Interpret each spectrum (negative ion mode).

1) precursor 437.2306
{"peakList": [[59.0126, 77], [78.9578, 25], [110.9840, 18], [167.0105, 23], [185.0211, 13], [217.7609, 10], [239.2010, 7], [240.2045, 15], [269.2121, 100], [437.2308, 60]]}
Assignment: Tentative composition C20H38O8P-. Observed at 8.4 min. Energy setting: 40.
Peaks: 437.2308 precursor; 269.2121 C16H29O3-; 239.2010 C15H27O2-; 185.0211 C4H10O6P-; 167.0105 C4H8O5P-; 110.9840 CH4O4P-; 78.9578 O3P-; 59.0126 C2H3O2-

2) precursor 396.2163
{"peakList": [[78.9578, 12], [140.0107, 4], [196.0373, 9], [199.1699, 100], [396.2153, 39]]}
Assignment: Lipid: LPE 12:0 (C17H36NO7P, [M-H]-). Branching and the place of the chain on the backbone are not determined. Observed at 7.6 min. Energy setting: 40.
Peaks: 396.2153 precursor; 199.1699 C12H23O2-; 196.0373 C5H11NO5P-; 140.0107 C2H7NO4P-; 78.9578 O3P-

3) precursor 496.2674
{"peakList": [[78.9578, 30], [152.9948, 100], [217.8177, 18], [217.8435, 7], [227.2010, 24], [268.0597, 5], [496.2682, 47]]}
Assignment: Ion formula C22H43NO9P-; adduct and structure open. Observed at 8.4 min. Energy setting: 40.
Peaks: 496.2682 precursor; 227.2010 C14H27O2-; 152.9948 C3H6O5P-; 78.9578 O3P-

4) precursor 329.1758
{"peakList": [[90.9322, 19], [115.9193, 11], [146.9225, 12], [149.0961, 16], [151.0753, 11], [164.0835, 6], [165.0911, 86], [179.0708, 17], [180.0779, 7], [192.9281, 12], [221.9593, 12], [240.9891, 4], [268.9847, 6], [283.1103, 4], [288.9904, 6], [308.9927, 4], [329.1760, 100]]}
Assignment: Likely formula C20H26O4 ([M-H]-, ion C20H25O4-). Observed at 7.6 min. Energy setting: 40.
Peaks: 329.1760 precursor; 179.0708 C10H11O3-; 165.0911 C10H13O2-; 151.0753 C9H11O2-; 149.0961 C10H13O-

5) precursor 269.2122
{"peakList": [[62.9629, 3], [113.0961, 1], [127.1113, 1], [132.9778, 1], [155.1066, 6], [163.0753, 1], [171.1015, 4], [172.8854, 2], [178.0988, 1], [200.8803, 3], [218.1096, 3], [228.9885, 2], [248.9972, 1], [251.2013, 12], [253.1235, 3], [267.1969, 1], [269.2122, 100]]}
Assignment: Likely formula C16H30O3 ([M-H]-, ion C16H29O3-). Likely class: Fatty Acyls. Observed at 7.6 min. Energy setting: 40.
Peaks: 269.2122 precursor; 251.2013 C16H27O2-; 171.1015 C9H15O3-; 155.1066 C9H15O2-; 127.1113 C8H15O-; 113.0961 C7H13O-

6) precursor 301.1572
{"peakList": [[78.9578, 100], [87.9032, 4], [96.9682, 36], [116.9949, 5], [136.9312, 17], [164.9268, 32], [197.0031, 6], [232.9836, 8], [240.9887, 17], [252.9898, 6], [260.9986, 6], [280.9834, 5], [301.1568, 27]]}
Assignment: Likely formula C15H27O4P ([M-H]-, ion C15H26O4P-). Observed at 7.8 min. Energy setting: 40.
Structure candidates for C15H27O4P [M-H]-, most likely first: farnesyl monophosphate, CC(C)=CCCC(C)=CCCC(C)=CCOP(=O)(O)O: 0.08; CC1=C(COP(=O)(O)O)C2(C)CCCC(C)(C)C2CC1: 0.03; not listed: 0.89
Peaks: 301.1568 precursor; 96.9682 H2O4P-; 78.9578 O3P-

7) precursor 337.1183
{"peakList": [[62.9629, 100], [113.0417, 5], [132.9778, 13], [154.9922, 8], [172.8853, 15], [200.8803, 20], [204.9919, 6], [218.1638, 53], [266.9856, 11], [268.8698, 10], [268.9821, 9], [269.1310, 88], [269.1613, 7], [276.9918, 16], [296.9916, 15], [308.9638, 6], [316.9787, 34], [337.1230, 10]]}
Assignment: Ion formula C15H23NaO5P-; adduct and structure open. This ion alone may not settle the call. Observed at 7.2 min. Energy setting: 40.
Peaks: 269.1310 C14H22O3P-

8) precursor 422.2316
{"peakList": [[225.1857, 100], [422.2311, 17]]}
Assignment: lysophosphatidylethanolamine; LPE 14:1; C19H38NO7P; [M-H]-. Observed at 7.7 min. Energy setting: 40.
Peaks: 422.2311 precursor; 225.1857 C14H25O2-

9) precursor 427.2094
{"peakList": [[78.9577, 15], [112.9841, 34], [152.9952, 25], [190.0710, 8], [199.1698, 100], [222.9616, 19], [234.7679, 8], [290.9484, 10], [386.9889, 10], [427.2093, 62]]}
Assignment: Ion formula C18H36O9P-; adduct and structure open. Observed at 7.7 min. Energy setting: 40.
Peaks: 427.2093 precursor; 199.1698 C12H23O2-; 152.9952 C3H6O5P-; 78.9577 O3P-

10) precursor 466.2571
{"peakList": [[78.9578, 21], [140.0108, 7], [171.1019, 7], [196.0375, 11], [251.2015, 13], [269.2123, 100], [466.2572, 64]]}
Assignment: Ion formula C21H41NO8P-; adduct and structure open. Likely class: Glycerophospholipids. Observed at 7.2 min. Energy setting: 40.
Peaks: 466.2572 precursor; 269.2123 C19H27N-•; 251.2015 C16H27O2-; 196.0375 C5H11NO5P-; 171.1019 C9H15O3-; 140.0108 C2H7NO4P-; 78.9578 O3P-

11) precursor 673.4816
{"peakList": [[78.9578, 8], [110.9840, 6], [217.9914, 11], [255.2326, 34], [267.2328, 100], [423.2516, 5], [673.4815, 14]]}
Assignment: Likely formula C37H71O8P ([M-H]-, ion C37H70O8P-). Likely class: Glycerophospholipids. Observed at 8.4 min. Energy setting: 40.
Structure candidates for C37H71O8P [M-H]-, most likely first: CCCCCCCC=CCCCCCCCC(=O)OC(COC(=O)CCCCCCCCCCCCCCC)COP(=O)(O)OC: 0.16; not listed: 0.84
Peaks: 673.4815 precursor; 423.2516 C20H40O7P-; 267.2328 C17H31O2-; 255.2326 C16H31O2-; 110.9840 CH4O4P-; 78.9578 O3P-

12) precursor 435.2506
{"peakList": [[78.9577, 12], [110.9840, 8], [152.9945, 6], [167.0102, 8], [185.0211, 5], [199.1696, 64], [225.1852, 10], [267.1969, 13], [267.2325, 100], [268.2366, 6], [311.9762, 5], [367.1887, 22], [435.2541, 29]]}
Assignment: Likely formula C21H41O7P ([M-H]-, ion C21H40O7P-). Observed at 7.9 min. Energy setting: 40.
Structure candidates for C21H41O7P [M-H]-, most likely first: CCCCCCCC=CCCCCCCCC(=O)OCC(O)COP(=O)(O)OC (in silico): 0.14; not listed: 0.86
Peaks: 435.2541 precursor; 367.1887 C16H32O7P-; 267.2325 C17H31O2-; 225.1852 C14H25O2-; 199.1696 C12H23O2-; 185.0211 C4H10O6P-; 167.0102 C4H8O5P-; 152.9945 C3H6O5P-; 110.9840 CH4O4P-; 78.9577 O3P-

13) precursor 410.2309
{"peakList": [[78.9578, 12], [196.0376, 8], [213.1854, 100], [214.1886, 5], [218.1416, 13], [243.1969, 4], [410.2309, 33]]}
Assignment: Fragments are those of a lysophosphatidylethanolamine. Mass fits LPE 13:0, C18H38NO7P, as [M-H]-. Observed at 8.0 min. Energy setting: 40.
Peaks: 410.2309 precursor; 213.1854 C13H25O2-; 196.0376 C5H11NO5P-; 78.9578 O3P-

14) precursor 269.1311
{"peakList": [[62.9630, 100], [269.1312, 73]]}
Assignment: Ion formula C14H22O3P-; adduct and structure open. Observed at 7.2 min. Energy setting: 40.
Structure candidates for C14H23O3P [M-H]-, most likely first: (2,4-ditert-butylphenyl) dihydrogen phosphite, CC(C)(C)c1ccc(OP(O)O)c(C(C)(C)C)c1: 0.09; (3,5-ditert-butylphenyl) dihydrogen phosphite, CC(C)(C)c1cc(OP(O)O)cc(C(C)(C)C)c1: 0.07; (2,6-ditert-butylphenyl) dihydrogen phosphite, CC(C)(C)c1cccc(C(C)(C)C)c1OP(O)O: 0.04; not listed: 0.80

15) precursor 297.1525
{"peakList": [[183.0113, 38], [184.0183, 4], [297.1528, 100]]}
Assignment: Likely formula C16H26O3S ([M-H]-, ion C16H25O3S-). Likely class: Benzene and substituted derivatives. Observed at 8.2 min. Energy setting: 40.
Structure candidates for C16H26O3S [M-H]-, most likely first: 4-decan-3-ylbenzenesulfonic acid, CCCCCCCC(CC)c1ccc(S(=O)(=O)O)cc1: 0.18; 4-decan-2-ylbenzenesulfonic acid, CCCCCCCCC(C)c1ccc(S(=O)(=O)O)cc1: 0.07; 4-decylbenzenesulfonic acid, CCCCCCCCCCc1ccc(S(=O)(=O)O)cc1: 0.05; 4-decan-5-ylbenzenesulfonic acid, CCCCCC(CCCC)c1ccc(S(=O)(=O)O)cc1: 0.04; C10-LAS, CCCCCCC(CCC)c1ccc(S(=O)(=O)O)cc1: 0.04; not listed: 0.62
Peaks: 297.1528 precursor; 183.0113 C8H7O3S-

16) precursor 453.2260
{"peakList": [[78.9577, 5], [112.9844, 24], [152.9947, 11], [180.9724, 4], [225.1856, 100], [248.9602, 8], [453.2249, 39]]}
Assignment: Level 3: LPG 14:1 | C20H39O9P | [M-H]-. Observed at 7.8 min. Energy setting: 40.
Peaks: 453.2249 precursor; 225.1856 C14H25O2-; 152.9947 C3H6O5P-; 78.9577 O3P-

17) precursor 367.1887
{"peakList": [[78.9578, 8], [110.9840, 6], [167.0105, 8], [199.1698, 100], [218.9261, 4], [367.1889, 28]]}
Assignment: Likely formula C16H33O7P ([M-H]-, ion C16H32O7P-). Likely class: Glycerophospholipids. Observed at 8.0 min. Energy setting: 40.
Structure candidates for C16H33O7P [M-H]-, most likely first: CCCCCCCCCCCC(=O)OCC(O)COP(=O)(O)OC (in silico): 0.14; (2-methoxy-3-phosphonooxypropyl) dodecanoate, CCCCCCCCCCCC(=O)OCC(COP(=O)(O)O)OC: 0.08; CCCCCCCCCCCC(=O)OC(CO)COP(=O)(O)OC (in silico): 0.05; not listed: 0.73
Peaks: 367.1889 precursor; 199.1698 C12H23O2-; 167.0105 C4H8O5P-; 110.9840 CH4O4P-; 78.9578 O3P-

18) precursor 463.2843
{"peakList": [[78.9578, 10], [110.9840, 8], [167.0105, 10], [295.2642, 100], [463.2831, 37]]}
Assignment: Likely formula C23H45O7P ([M-H]-, ion C23H44O7P-). Observed at 7.5 min. Energy setting: 40.
Peaks: 463.2831 precursor; 295.2642 C19H35O2-; 167.0105 C4H8O5P-; 110.9840 CH4O4P-; 78.9578 O3P-

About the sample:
Organism or sample type: Edwardsiella tarda
Instrument: Agilent 6470A
Sample: medium: M9 minimal medium; strain: ATCC 15947; treatment: exogenous L-arginine; material: Bacterial cells; time: 5 h; chromatography: Normal phase; Agilent ZORBAX Eclipse Plus C18 (100 x 2.1 mm, 3.5 µm)
Study: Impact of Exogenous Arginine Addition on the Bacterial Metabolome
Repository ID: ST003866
